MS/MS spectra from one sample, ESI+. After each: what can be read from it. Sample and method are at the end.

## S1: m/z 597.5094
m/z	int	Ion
95.085	24.2	C7H11+
97.101	25.4	C7H13+
107.088	10.0
109.101	20.1	C8H13+
111.117	25.0	C8H15+
119.088	10.5
121.102	20.2	C9H13+
123.120	10.6
133.100	21.1	C10H13+
135.116	26.2	C10H15+
137.098	11.2	C9H13O+
137.133	19.4	C10H17+
141.014	12.5
147.114	12.5
149.133	18.0	C11H17+
151.114	18.9
153.127	13.3	C10H17O+
161.134	10.6	C12H17+
163.149	34.5	C12H19+
165.124	18.3
165.162	10.6	C12H21+
175.147	20.7	C13H19+
177.166	9.5	C13H21+
179.144	20.9	C12H19O+
179.179	11.3	C13H23+
181.161	18.0
189.164	19.7	C14H21+
193.159	25.1	C13H21O+
203.187	10.0
245.225	45.7	C18H29+
246.230	14.2
263.237	66.9	C18H31O+
264.239	14.8
281.247	100.0	C18H33O2+
282.247	10.9
367.342	12.1
Best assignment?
Ion formula C36H69O6+; adduct and structure open. Elutes at 414 s.

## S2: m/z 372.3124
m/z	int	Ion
79.055	13.5	C6H7+
81.071	24.3	C6H9+
82.074	7.5
83.088	8.8
91.055	34.2	C7H7+
92.060	6.6
93.070	28.8	C7H9+
95.086	100.0	C7H11+
96.088	13.5
97.065	16.8	C6H9O+
97.098	7.3
105.072	32.3	C8H9+
107.087	37.6	C8H11+
108.094	6.8
109.103	47.6	C8H13+
119.089	17.8
121.102	31.4	C9H13+
123.117	31.8	C9H15+
124.123	8.3
133.103	21.8
135.118	29.3	C10H15+
137.131	9.7	C10H17+
147.117	29.5	C11H15+
149.011	9.7
149.133	21.2
161.111	4.7
161.134	13.9	C12H17+
163.152	17.1
165.163	6.9	C12H21+
175.148	19.6	C13H19+
177.165	8.4	C13H21+
179.152	7.1
189.167	6.3
245.227	7.3	C18H29+
263.236	23.2	C18H31O+
337.206	17.8
Annotation?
[M+NH4]+ of C21H38O4. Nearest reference: MG 18:2; the fit is partial. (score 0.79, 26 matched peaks). Elutes at 464 s.

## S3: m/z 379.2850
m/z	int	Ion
91.055	73.7	C7H7+
93.072	54.5	C7H9+
95.087	24.8	C7H11+
97.065	12.3	C6H9O+
105.070	100.0	C8H9+
107.086	35.8	C8H11+
109.102	19.1	C8H13+
117.070	45.1	C9H9+
119.085	75.3	C9H11+
121.101	66.4	C9H13+
129.072	39.3	C10H9+
131.086	72.1	C10H11+
133.101	82.6	C10H13+
135.082	23.2	C9H11O+
135.116	15.0	C10H15+
143.086	34.6	C11H11+
145.101	49.3	C11H13+
147.117	37.0	C11H15+
148.118	11.2
149.096	17.8	C10H13O+
157.102	28.7	C12H13+
159.117	32.4	C12H15+
161.131	30.8
171.116	37.4	C13H15+
173.134	11.7	C13H17+
175.112	15.4	C12H15O+
175.148	18.7	C13H19+
177.165	20.5	C13H21+
185.132	30.8	C14H17+
189.130	13.1
189.165	16.8	C14H21+
199.148	12.1	C15H19+
203.144	12.0	C14H19O+
203.181	36.1	C15H23+
269.227	34.1	C20H29+
287.239	11.1	C20H31O+ (loss of C3H8O3)
Best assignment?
Likely formula C23H38O4 ([M+H]+, ion C23H39O4+). Elutes at 462 s.

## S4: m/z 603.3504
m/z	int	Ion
84.080	5.3
105.063	4.7
107.086	5.9	C8H11+
109.097	4.8
110.101	4.2
119.081	4.4
123.078	6.2
123.113	4.2
135.115	8.0
141.019	5.8	C6H5O4+
149.130	8.3
151.074	100.0	C9H11O2+
152.080	13.4
163.074	8.0	C10H11O2+
165.094	9.4
175.073	21.3
175.151	5.1
177.089	12.2
189.093	5.4	C12H13O2+
189.163	7.5	C14H21+
191.107	40.5	C12H15O2+
192.110	5.2
203.103	4.5
205.120	27.0
215.105	5.7	C14H15O2+
217.086	10.9	C13H13O3+
219.137	12.1	C14H19O2+
231.133	4.9
245.227	4.2	C18H29+
247.097	8.3	C14H15O4+
291.083	7.4
327.097	6.2
341.246	8.9	C23H33O2+
409.309	5.1	C28H41O2+
411.316	5.0
427.320	9.0	C28H43O3+
What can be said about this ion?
Ion formula C34H51O9+; adduct and structure open. Elutes at 360 s.

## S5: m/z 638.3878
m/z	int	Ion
95.083	4.9
109.100	6.9	C8H13+
120.082	5.7
121.098	4.5
135.117	12.7	C10H15+
141.021	7.7
151.075	100.0	C9H11O2+
151.147	4.1	C11H19+
152.081	14.3
153.127	4.1	C10H17O+
165.089	15.1
175.073	12.5
175.154	5.9
177.163	9.8	C13H21+
187.143	5.5
191.105	42.3	C12H15O2+
201.084	5.2
203.108	5.6	C13H15O2+
203.179	11.1	C15H23+
205.120	31.9
206.124	4.6
217.084	10.9	C13H13O3+
219.133	7.3
247.096	13.3	C14H15O4+
260.221	4.0	C14H30NO3+
273.072	5.0
287.194	5.5
289.252	6.0	C20H33O+
291.084	11.5
327.103	10.8	C22H15O3+
341.244	4.2
409.305	5.4
427.323	8.7	C28H43O3+
428.320	6.4	C27H42NO3+
467.315	6.9
492.308	5.1	C31H42NO4+
What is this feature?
Likely formula C34H52O10 ([M+NH4]+, ion C34H56NO10+). Class: Prenol lipids. Elutes at 361 s.

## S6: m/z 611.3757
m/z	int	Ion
109.102	25.5	C8H13+
119.086	11.6	C9H11+
127.111	13.2	C8H15O+
133.099	16.2
135.107	12.5
141.020	20.7	C6H5O4+
145.103	11.7	C11H13+
147.115	12.2
149.132	11.5	C11H17+
159.113	13.9
161.134	15.3	C12H17+
173.131	10.3
175.148	17.1	C13H19+
184.072	16.1
187.146	17.3
189.165	16.8	C14H21+
201.157	16.9
203.181	18.0	C15H23+
213.163	36.2	C16H21+
215.183	13.7
227.184	11.4
229.191	11.1
231.173	13.2	C16H23O+
241.195	11.6	C18H25+
243.208	10.3
253.194	34.6	C19H25+
254.202	21.0
255.207	76.7
271.205	10.1	C19H27O+
273.217	11.5
283.240	11.4	C21H31+
363.303	17.4
381.313	100.0	C27H41O+
382.320	49.7
383.328	19.4	C27H43O+
399.328	26.7	C27H43O2+
Identity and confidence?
Ion formula C33H55O10+; adduct and structure open. Elutes at 335 s.

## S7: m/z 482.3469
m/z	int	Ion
107.087	10.1	C8H11+
119.087	7.2	C9H11+
121.102	6.8	C9H13+
126.023	8.8
131.083	6.7
133.103	9.6	C10H13+
143.084	6.6
145.102	6.3	C11H13+
147.116	11.9	C11H15+
159.116	17.5	C12H15+
161.131	8.1	C12H17+
171.119	12.2	C13H15+
173.132	8.4	C13H17+
175.146	8.1
185.130	6.4
199.146	10.4
201.161	9.6
213.163	20.6	C16H21+
214.167	5.9
215.179	10.8	C16H23+
227.180	14.2	C17H23+
239.178	8.2	C18H23+
241.191	7.9
253.191	33.5
254.200	12.9
255.209	13.6	C19H27+
281.228	22.6
295.239	19.8
365.286	6.1	C26H37O+
367.299	9.6	C26H39O+
368.309	7.5
383.296	13.7	C26H39O2+ (loss of CH9NO4)
393.275	8.7
411.287	100.0	C27H39O3+ (loss of H9NO3)
412.293	28.2
429.297	11.7	C27H41O4+ (loss of 2 H2O + NH3)
Identity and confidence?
Likely formula C27H44O6 ([M+NH4]+, ion C27H48NO6+). Class: Steroids and steroid derivatives. Elutes at 342 s.

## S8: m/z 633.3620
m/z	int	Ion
95.085	7.0
100.084	6.5
110.073	7.1
121.108	7.9
126.023	11.1
127.088	6.6
127.113	7.8	C8H15O+
131.071	15.9	C6H11O3+
141.072	6.0	C11H9+
141.092	8.3	C8H13O2+
147.081	6.9	C10H11O+
149.133	8.6	C11H17+
151.072	10.1	C7H12NaO2+
161.130	6.8
165.088	14.2	C8H14NaO2+
173.132	19.0
177.161	7.0
185.133	7.1	C14H17+
187.146	8.3
189.165	6.1	C14H21+
191.105	16.4	C10H16NaO2+
199.020	9.7
201.125	13.3	C12H18NaO+
205.118	8.6	C11H18NaO2+
212.103	6.3
221.076	6.5
235.093	7.2	C11H16NaO4+
239.173	6.1
284.179	6.5
361.188	7.7
382.320	8.1
383.325	6.2	C25H44NaO+
457.325	100.0	C27H46NaO4+
458.333	26.4
459.348	6.3
633.357	28.4	precursor
Best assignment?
Ion formula C33H54NaO10+; adduct and structure open. Another ion of the same compound would help confirm this. Elutes at 335 s.

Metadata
Organism or sample type: Mus musculus
Instrument: maXis
Study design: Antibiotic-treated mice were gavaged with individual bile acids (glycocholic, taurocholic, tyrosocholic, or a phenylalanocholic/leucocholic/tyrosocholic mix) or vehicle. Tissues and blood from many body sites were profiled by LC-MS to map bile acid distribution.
Material: jejunum
Health: healthy
Background: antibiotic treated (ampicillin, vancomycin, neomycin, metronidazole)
Treatment: vehicle gavage
Extract: methanol-water (7:3)
Method: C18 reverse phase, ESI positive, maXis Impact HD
Data set: Antibiotic Mice All Tissue
MassIVE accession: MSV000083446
